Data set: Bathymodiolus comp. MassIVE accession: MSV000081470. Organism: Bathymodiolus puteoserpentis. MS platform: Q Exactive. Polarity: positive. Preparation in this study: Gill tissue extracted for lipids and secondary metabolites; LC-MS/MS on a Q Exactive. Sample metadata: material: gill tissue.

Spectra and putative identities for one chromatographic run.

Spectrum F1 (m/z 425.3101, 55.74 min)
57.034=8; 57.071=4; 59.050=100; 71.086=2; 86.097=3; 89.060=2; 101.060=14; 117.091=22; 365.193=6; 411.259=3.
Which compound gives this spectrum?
PPG (7), CC(O)COC(C)COC(C)COC(C)COC(C)COC(C)COC(C)CO or a close isomer (C21H44O8, [M+H]+). Class: Organooxygen compounds.
Peak assignments: 57.034 = C3H5O+ | 59.050 = C3H7O+ | 101.060 = C5H9O2+ | 117.091 = C6H13O2+
Possible structures for C21H44O8 [M+H]+ (probability): PPG (7), CC(O)COC(C)COC(C)COC(C)COC(C)COC(C)COC(C)CO 48% | other 52%

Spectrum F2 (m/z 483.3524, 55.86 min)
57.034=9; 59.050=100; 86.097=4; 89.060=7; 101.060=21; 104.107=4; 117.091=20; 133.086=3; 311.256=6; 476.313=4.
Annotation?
C24H50O9, [M+H]+: PPG (8) or an isomer (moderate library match). CC(O)COC(C)COC(C)COC(C)COC(C)COC(C)COC(C)COC(C)CO. Compound class: Organic oxygen compounds > Organooxygen compounds.
Peak assignments: 57.034 = C3H5O+ | 59.050 = C3H7O+ | 117.091 = C6H13O2+

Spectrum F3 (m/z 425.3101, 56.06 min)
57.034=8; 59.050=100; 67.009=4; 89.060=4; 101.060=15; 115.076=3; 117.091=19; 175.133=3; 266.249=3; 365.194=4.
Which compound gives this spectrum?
PPG (7), CC(O)COC(C)COC(C)COC(C)COC(C)COC(C)COC(C)CO or a close isomer (C21H44O8, [M+H]+). Class: Organooxygen compounds.
Peak assignments: 57.034 = C3H5O+ | 59.050 = C3H7O+ | 101.060 = C5H9O2+ | 117.091 = C6H13O2+
Possible structures for C21H44O8 [M+H]+ (probability): PPG (7), CC(O)COC(C)COC(C)COC(C)COC(C)COC(C)COC(C)CO 49% | other 51%

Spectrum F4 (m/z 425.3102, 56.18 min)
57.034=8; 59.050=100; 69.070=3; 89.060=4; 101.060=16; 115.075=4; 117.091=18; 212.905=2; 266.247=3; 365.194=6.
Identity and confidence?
PPG (7), CC(O)COC(C)COC(C)COC(C)COC(C)COC(C)COC(C)CO or a close isomer (C21H44O8, [M+H]+).
Peak assignments: 57.034 = C3H5O+ | 59.050 = C3H7O+ | 101.060 = C5H9O2+ | 117.091 = C6H13O2+
Possible structures for C21H44O8 [M+H]+ (probability): PPG (7), CC(O)COC(C)COC(C)COC(C)COC(C)COC(C)COC(C)CO 49% | other 51%

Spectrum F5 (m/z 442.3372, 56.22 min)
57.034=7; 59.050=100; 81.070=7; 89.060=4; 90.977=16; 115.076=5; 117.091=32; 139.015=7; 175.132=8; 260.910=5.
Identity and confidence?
PPG (7), CC(O)COC(C)COC(C)COC(C)COC(C)COC(C)COC(C)CO or a close isomer (C21H44O8, [M+NH4]+).
Peak assignments: 57.034 = C3H5O+ | 59.050 = C3H7O+ | 81.070 = C6H9+ | 89.060 = C4H9O2+ | 115.076 = C6H11O2+ | 117.091 = C6H13O2+
Possible structures for C21H44O8 [M+NH4]+ (probability): PPG (7), CC(O)COC(C)COC(C)COC(C)COC(C)COC(C)COC(C)CO 34% | CC(O)COCC(C)OCC(C)OCC(C)OCC(C)OCC(C)OCC(C)O 6% | other 60%

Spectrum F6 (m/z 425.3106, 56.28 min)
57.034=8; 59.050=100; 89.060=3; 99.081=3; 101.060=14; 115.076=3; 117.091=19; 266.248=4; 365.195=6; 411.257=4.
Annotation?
PPG (7), CC(O)COC(C)COC(C)COC(C)COC(C)COC(C)COC(C)CO or a close isomer (C21H44O8, [M+H]+). Class: Organooxygen compounds.
Peak assignments: 57.034 = C3H5O+ | 59.050 = C3H7O+ | 101.060 = C5H9O2+ | 117.091 = C6H13O2+
Possible structures for C21H44O8 [M+H]+ (probability): PPG (7), CC(O)COC(C)COC(C)COC(C)COC(C)COC(C)COC(C)CO 49% | other 51%

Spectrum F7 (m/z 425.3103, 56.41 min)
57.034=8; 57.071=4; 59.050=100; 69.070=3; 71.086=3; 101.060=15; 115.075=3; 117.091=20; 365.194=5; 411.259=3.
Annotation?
PPG (7), CC(O)COC(C)COC(C)COC(C)COC(C)COC(C)COC(C)CO or a close isomer (C21H44O8, [M+H]+). Class: Organooxygen compounds.
Peak assignments: 57.034 = C3H5O+ | 59.050 = C3H7O+ | 101.060 = C5H9O2+ | 117.091 = C6H13O2+
Possible structures for C21H44O8 [M+H]+ (probability): PPG (7), CC(O)COC(C)COC(C)COC(C)COC(C)COC(C)COC(C)CO 48% | other 52%

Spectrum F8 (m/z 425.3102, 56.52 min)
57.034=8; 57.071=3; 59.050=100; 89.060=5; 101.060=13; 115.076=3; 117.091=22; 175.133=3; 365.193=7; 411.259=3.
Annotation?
Tentative: PPG (7) (C21H44O8, [M+H]+), CC(O)COC(C)COC(C)COC(C)COC(C)COC(C)COC(C)CO, or a close isomer.
Peak assignments: 57.034 = C3H5O+ | 59.050 = C3H7O+ | 89.060 = C4H9O2+ | 115.076 = C6H11O2+ | 117.091 = C6H13O2+ | 175.133 = C9H19O3+

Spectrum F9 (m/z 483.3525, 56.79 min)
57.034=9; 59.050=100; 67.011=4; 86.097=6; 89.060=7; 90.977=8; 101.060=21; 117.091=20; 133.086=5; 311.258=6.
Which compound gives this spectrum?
Tentative: PPG (8) (C24H50O9, [M+H]+), CC(O)COC(C)COC(C)COC(C)COC(C)COC(C)COC(C)COC(C)CO, or a close isomer.
Peak assignments: 57.034 = C3H5O+ | 59.050 = C3H7O+ | 117.091 = C6H13O2+

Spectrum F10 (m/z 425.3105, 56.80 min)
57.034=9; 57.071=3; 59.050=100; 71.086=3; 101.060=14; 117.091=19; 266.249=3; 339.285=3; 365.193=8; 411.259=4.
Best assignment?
PPG (7), CC(O)COC(C)COC(C)COC(C)COC(C)COC(C)COC(C)CO or a close isomer (C21H44O8, [M+H]+). Class: Organooxygen compounds.
Peak assignments: 57.034 = C3H5O+ | 59.050 = C3H7O+ | 101.060 = C5H9O2+ | 117.091 = C6H13O2+
Possible structures for C21H44O8 [M+H]+ (probability): PPG (7), CC(O)COC(C)COC(C)COC(C)COC(C)COC(C)COC(C)CO 48% | other 52%

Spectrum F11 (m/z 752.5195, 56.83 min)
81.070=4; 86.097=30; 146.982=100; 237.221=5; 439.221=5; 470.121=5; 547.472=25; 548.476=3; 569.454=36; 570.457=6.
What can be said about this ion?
Composition C40H76NNaO8P+; not identified further.
Peak assignments: 86.097 = C5H12N+ | 146.982 = C2H5NaO4P+ | 237.221 = C16H29O+ | 569.454 = C35H62NaO4+

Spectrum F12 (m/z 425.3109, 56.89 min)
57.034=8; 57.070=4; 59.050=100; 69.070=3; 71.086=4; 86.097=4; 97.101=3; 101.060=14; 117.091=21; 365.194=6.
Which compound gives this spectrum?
Tentative: PPG (7) (C21H44O8, [M+H]+), CC(O)COC(C)COC(C)COC(C)COC(C)COC(C)COC(C)CO, or a close isomer.
Peak assignments: 57.034 = C3H5O+ | 59.050 = C3H7O+ | 117.091 = C6H13O2+

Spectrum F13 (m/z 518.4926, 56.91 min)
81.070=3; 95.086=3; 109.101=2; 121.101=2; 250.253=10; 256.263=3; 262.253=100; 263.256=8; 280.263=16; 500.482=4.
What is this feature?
C34H64NO2+; most likely C34H65NO3 as [M+H-H2O]+. No structure assigned.
Peak assignments: 250.253 = C17H32N+ | 262.253 = C18H32N+ | 500.482 = C34H62NO+ (loss of H2O)

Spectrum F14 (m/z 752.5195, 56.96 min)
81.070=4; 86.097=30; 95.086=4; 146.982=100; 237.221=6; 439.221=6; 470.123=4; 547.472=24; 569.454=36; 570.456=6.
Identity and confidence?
Composition C40H76NNaO8P+; not identified further. Class: Glycerophospholipids.
Peak assignments: 81.070 = C6H9+ | 86.097 = C5H12N+ | 146.982 = C2H5NaO4P+ | 237.221 = C16H29O+ | 569.454 = C35H62NaO4+

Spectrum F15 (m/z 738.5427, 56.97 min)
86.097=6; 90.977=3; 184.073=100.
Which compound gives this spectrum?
Lipid: PC O-34:5 (C42H76NO7P, [M+H]+).
Peak assignments: 86.097 = C5H12N+ | 184.073 = C5H15NO4P+

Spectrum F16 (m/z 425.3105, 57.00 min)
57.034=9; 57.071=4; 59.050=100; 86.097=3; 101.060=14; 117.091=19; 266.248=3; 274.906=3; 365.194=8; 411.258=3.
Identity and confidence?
PPG (7), CC(O)COC(C)COC(C)COC(C)COC(C)COC(C)COC(C)CO or a close isomer (C21H44O8, [M+H]+). Class: Organooxygen compounds.
Peak assignments: 57.034 = C3H5O+ | 59.050 = C3H7O+ | 101.060 = C5H9O2+ | 117.091 = C6H13O2+
Possible structures for C21H44O8 [M+H]+ (probability): PPG (7), CC(O)COC(C)COC(C)COC(C)COC(C)COC(C)COC(C)CO 48% | other 52%

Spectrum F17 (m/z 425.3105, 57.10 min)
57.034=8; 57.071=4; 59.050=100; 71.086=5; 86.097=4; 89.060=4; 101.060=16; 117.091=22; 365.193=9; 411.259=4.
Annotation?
PPG (7), CC(O)COC(C)COC(C)COC(C)COC(C)COC(C)COC(C)CO or a close isomer (C21H44O8, [M+H]+). Class: Organooxygen compounds.
Peak assignments: 57.034 = C3H5O+ | 57.071 = C4H9+ | 59.050 = C3H7O+ | 71.086 = C5H11+ | 101.060 = C5H9O2+ | 117.091 = C6H13O2+
Possible structures for C21H44O8 [M+H]+ (probability): PPG (7), CC(O)COC(C)COC(C)COC(C)COC(C)COC(C)COC(C)CO 47% | other 53%

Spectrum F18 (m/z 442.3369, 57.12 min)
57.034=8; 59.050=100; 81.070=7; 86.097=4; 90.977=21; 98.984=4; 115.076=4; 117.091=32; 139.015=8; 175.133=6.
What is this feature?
PPG (7), CC(O)COC(C)COC(C)COC(C)COC(C)COC(C)COC(C)CO or a close isomer (C21H44O8, [M+NH4]+). Class: Organooxygen compounds.
Peak assignments: 57.034 = C3H5O+ | 59.050 = C3H7O+ | 81.070 = C6H9+ | 115.076 = C6H11O2+ | 117.091 = C6H13O2+ | 175.133 = C9H19O3+
Possible structures for C21H44O8 [M+NH4]+ (probability): PPG (7), CC(O)COC(C)COC(C)COC(C)COC(C)COC(C)COC(C)CO 33% | CC(O)COCC(C)OCC(C)OCC(C)OCC(C)OCC(C)OCC(C)O 6% | other 61%

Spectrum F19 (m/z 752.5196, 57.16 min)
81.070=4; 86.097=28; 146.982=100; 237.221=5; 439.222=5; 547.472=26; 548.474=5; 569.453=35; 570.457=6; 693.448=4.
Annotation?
Composition C40H76NNaO8P+; not identified further. Class: Glycerophospholipids.
Peak assignments: 86.097 = C5H12N+ | 146.982 = C2H5NaO4P+ | 237.221 = C16H29O+ | 439.222 = C21H37NaO6P+

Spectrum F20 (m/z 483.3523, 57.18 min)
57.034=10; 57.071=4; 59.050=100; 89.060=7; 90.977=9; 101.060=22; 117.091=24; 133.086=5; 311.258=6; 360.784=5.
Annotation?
[M+H]+ of C24H50O9. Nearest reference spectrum PPG (8), CC(O)COC(C)COC(C)COC(C)COC(C)COC(C)COC(C)COC(C)CO; the fit is partial, so an isomer is as likely.
Peak assignments: 57.034 = C3H5O+ | 59.050 = C3H7O+ | 117.091 = C6H13O2+

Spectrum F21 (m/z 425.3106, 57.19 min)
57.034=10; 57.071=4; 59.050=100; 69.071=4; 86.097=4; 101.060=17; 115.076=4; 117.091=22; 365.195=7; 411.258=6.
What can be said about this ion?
PPG (7), CC(O)COC(C)COC(C)COC(C)COC(C)COC(C)COC(C)CO or a close isomer (C21H44O8, [M+H]+). Class: Organooxygen compounds.
Peak assignments: 57.034 = C3H5O+ | 57.071 = C4H9+ | 59.050 = C3H7O+ | 101.060 = C5H9O2+ | 117.091 = C6H13O2+
Possible structures for C21H44O8 [M+H]+ (probability): PPG (7), CC(O)COC(C)COC(C)COC(C)COC(C)COC(C)COC(C)CO 48% | other 52%

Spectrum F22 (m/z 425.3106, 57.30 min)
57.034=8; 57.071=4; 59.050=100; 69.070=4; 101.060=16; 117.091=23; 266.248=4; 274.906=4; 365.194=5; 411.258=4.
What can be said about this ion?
PPG (7), CC(O)COC(C)COC(C)COC(C)COC(C)COC(C)COC(C)CO or a close isomer (C21H44O8, [M+H]+). Class: Organooxygen compounds.
Peak assignments: 57.034 = C3H5O+ | 59.050 = C3H7O+ | 101.060 = C5H9O2+ | 117.091 = C6H13O2+
Possible structures for C21H44O8 [M+H]+ (probability): PPG (7), CC(O)COC(C)COC(C)COC(C)COC(C)COC(C)COC(C)CO 48% | other 52%

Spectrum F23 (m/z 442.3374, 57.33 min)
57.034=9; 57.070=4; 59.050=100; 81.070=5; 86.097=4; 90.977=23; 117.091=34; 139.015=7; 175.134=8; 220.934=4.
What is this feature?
PPG (7), CC(O)COC(C)COC(C)COC(C)COC(C)COC(C)COC(C)CO or a close isomer (C21H44O8, [M+NH4]+). Class: Organooxygen compounds.
Peak assignments: 57.034 = C3H5O+ | 57.070 = C4H9+ | 59.050 = C3H7O+ | 81.070 = C6H9+ | 117.091 = C6H13O2+ | 175.134 = C9H19O3+
Possible structures for C21H44O8 [M+NH4]+ (probability): PPG (7), CC(O)COC(C)COC(C)COC(C)COC(C)COC(C)COC(C)CO 34% | CC(O)COCC(C)OCC(C)OCC(C)OCC(C)OCC(C)OCC(C)O 6% | other 60%

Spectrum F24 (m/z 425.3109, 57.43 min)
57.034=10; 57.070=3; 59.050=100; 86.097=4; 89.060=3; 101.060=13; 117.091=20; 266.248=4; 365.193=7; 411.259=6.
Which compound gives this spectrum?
PPG (7), CC(O)COC(C)COC(C)COC(C)COC(C)COC(C)COC(C)CO or a close isomer (C21H44O8, [M+H]+). Class: Organooxygen compounds.
Peak assignments: 57.034 = C3H5O+ | 59.050 = C3H7O+ | 101.060 = C5H9O2+ | 117.091 = C6H13O2+
Possible structures for C21H44O8 [M+H]+ (probability): PPG (7), CC(O)COC(C)COC(C)COC(C)COC(C)COC(C)COC(C)CO 48% | other 52%

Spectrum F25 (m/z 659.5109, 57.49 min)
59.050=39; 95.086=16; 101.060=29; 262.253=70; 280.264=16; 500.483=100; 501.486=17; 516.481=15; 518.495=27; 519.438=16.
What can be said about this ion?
C36H72N2O6P+; most likely C36H71N2O6P as [M+H]+. No structure assigned. Class: Organic phosphoric acids and derivatives.
Peak assignments: 59.050 = C3H7O+ | 95.086 = C7H11+ | 101.060 = C5H9O2+ | 262.253 = C18H32N+ | 280.264 = C18H34NO+ | 500.483 = C34H62NO+ | 518.495 = C34H64NO2+

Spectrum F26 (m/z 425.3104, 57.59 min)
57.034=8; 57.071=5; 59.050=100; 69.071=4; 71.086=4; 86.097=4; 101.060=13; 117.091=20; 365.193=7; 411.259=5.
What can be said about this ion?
PPG (7), CC(O)COC(C)COC(C)COC(C)COC(C)COC(C)COC(C)CO or a close isomer (C21H44O8, [M+H]+). Class: Organooxygen compounds.
Peak assignments: 57.034 = C3H5O+ | 57.071 = C4H9+ | 59.050 = C3H7O+ | 69.071 = C5H9+ | 71.086 = C5H11+ | 101.060 = C5H9O2+ | 117.091 = C6H13O2+
Possible structures for C21H44O8 [M+H]+ (probability): PPG (7), CC(O)COC(C)COC(C)COC(C)COC(C)COC(C)COC(C)CO 48% | other 52%

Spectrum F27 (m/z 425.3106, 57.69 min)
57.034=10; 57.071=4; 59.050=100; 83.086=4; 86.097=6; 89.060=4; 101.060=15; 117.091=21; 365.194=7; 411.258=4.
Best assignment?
PPG (7), CC(O)COC(C)COC(C)COC(C)COC(C)COC(C)COC(C)CO or a close isomer (C21H44O8, [M+H]+). Class: Organooxygen compounds.
Peak assignments: 57.034 = C3H5O+ | 59.050 = C3H7O+ | 101.060 = C5H9O2+ | 117.091 = C6H13O2+
Possible structures for C21H44O8 [M+H]+ (probability): PPG (7), CC(O)COC(C)COC(C)COC(C)COC(C)COC(C)COC(C)CO 48% | other 52%

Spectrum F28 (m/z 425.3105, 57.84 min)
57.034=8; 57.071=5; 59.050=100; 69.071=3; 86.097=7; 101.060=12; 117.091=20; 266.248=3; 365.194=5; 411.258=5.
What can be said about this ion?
PPG (7), CC(O)COC(C)COC(C)COC(C)COC(C)COC(C)COC(C)CO or a close isomer (C21H44O8, [M+H]+). Class: Organooxygen compounds.
Peak assignments: 57.034 = C3H5O+ | 57.071 = C4H9+ | 59.050 = C3H7O+ | 101.060 = C5H9O2+ | 117.091 = C6H13O2+
Possible structures for C21H44O8 [M+H]+ (probability): PPG (7), CC(O)COC(C)COC(C)COC(C)COC(C)COC(C)COC(C)CO 48% | other 52%

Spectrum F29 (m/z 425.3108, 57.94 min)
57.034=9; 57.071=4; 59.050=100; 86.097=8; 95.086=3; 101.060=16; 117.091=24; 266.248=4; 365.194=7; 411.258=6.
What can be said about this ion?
PPG (7), CC(O)COC(C)COC(C)COC(C)COC(C)COC(C)COC(C)CO or a close isomer (C21H44O8, [M+H]+).
Peak assignments: 57.034 = C3H5O+ | 59.050 = C3H7O+ | 101.060 = C5H9O2+ | 117.091 = C6H13O2+
Possible structures for C21H44O8 [M+H]+ (probability): PPG (7), CC(O)COC(C)COC(C)COC(C)COC(C)COC(C)COC(C)CO 47% | other 53%

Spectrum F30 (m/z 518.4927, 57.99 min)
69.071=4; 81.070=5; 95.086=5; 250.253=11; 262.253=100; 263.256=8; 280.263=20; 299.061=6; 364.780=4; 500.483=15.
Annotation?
C34H64NO2+; most likely C34H65NO3 as [M+H-H2O]+. No structure assigned.
Peak assignments: 81.070 = C6H9+ | 95.086 = C7H11+ | 250.253 = C17H32N+ | 262.253 = C18H32N+ | 280.263 = C18H34NO+ | 500.483 = C34H62NO+ (loss of H2O)

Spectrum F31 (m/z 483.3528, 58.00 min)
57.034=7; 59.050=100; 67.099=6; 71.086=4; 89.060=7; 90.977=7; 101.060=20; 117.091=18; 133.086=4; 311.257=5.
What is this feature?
C24H50O9, [M+H]+: PPG (8) or an isomer (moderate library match). CC(O)COC(C)COC(C)COC(C)COC(C)COC(C)COC(C)COC(C)CO.
Peak assignments: 57.034 = C3H5O+ | 59.050 = C3H7O+ | 117.091 = C6H13O2+

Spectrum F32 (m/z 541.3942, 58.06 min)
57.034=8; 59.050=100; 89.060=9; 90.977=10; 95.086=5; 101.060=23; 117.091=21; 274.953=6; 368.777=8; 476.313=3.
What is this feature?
[M+H]+ of C27H56O10. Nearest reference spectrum PPG (9), CC(O)COC(C)COC(C)COC(C)COC(C)COC(C)COC(C)COC(C)COC(C)CO; the fit is partial, so an isomer is as likely.
Peak assignments: 57.034 = C3H5O+ | 59.050 = C3H7O+ | 117.091 = C6H13O2+

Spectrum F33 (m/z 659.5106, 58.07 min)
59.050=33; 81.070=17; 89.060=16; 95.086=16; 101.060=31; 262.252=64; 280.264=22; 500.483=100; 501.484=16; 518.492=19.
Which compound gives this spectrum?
C36H72N2O6P+; most likely C36H71N2O6P as [M+H]+. No structure assigned.
Peak assignments: 59.050 = C3H7O+ | 81.070 = C6H9+ | 95.086 = C7H11+ | 101.060 = C5H9O2+ | 280.264 = C18H34NO+ | 500.483 = C34H62NO+

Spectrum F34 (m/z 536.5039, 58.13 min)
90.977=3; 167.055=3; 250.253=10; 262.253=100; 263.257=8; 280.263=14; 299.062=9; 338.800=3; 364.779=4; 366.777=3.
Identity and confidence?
C34H66NO3+; most likely C34H65NO3 as [M+H]+. No structure assigned.
Peak assignments: 250.253 = C17H32N+ | 262.253 = C18H32N+ | 280.263 = C18H34NO+

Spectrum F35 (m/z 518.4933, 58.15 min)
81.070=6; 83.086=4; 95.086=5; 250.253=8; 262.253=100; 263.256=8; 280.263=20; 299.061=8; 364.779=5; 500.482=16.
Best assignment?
C34H64NO2+; most likely C34H65NO3 as [M+H-H2O]+. No structure assigned.
Peak assignments: 81.070 = C6H9+ | 95.086 = C7H11+ | 250.253 = C17H32N+ | 262.253 = C18H32N+ | 500.482 = C34H62NO+ (loss of H2O)

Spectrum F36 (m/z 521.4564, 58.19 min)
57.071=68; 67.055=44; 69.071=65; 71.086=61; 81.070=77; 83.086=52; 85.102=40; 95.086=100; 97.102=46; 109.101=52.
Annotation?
C33H61O4+; most likely C33H62O5 as [M+H-H2O]+. No structure assigned. Class: Glycerolipids.
Peak assignments: 57.071 = C4H9+ | 67.055 = C5H7+ | 69.071 = C5H9+ | 71.086 = C5H11+ | 81.070 = C6H9+ | 83.086 = C6H11+ | 85.102 = C6H13+ | 95.086 = C7H11+ | 97.102 = C7H13+ | 109.101 = C8H13+

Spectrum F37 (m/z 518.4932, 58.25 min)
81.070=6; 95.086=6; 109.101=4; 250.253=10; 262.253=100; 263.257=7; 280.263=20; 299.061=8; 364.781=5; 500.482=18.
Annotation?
Composition C34H64NO2+; not identified further.
Peak assignments: 81.070 = C6H9+ | 95.086 = C7H11+ | 109.101 = C8H13+ | 250.253 = C17H32N+ | 262.253 = C18H32N+ | 280.263 = C18H34NO+ | 500.482 = C34H62NO+ (loss of H2O)

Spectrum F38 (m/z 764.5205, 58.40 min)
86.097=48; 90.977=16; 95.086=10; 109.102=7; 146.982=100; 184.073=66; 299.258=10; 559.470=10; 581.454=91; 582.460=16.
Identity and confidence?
Ion formula probably C41H76NNaO8P+.
Peak assignments: 86.097 = C5H12N+ | 95.086 = C7H11+ | 109.102 = C8H13+ | 146.982 = C2H5NaO4P+ | 299.258 = C18H35O3+ | 559.470 = C34H64NaO4+ | 581.454 = C36H62NaO4+
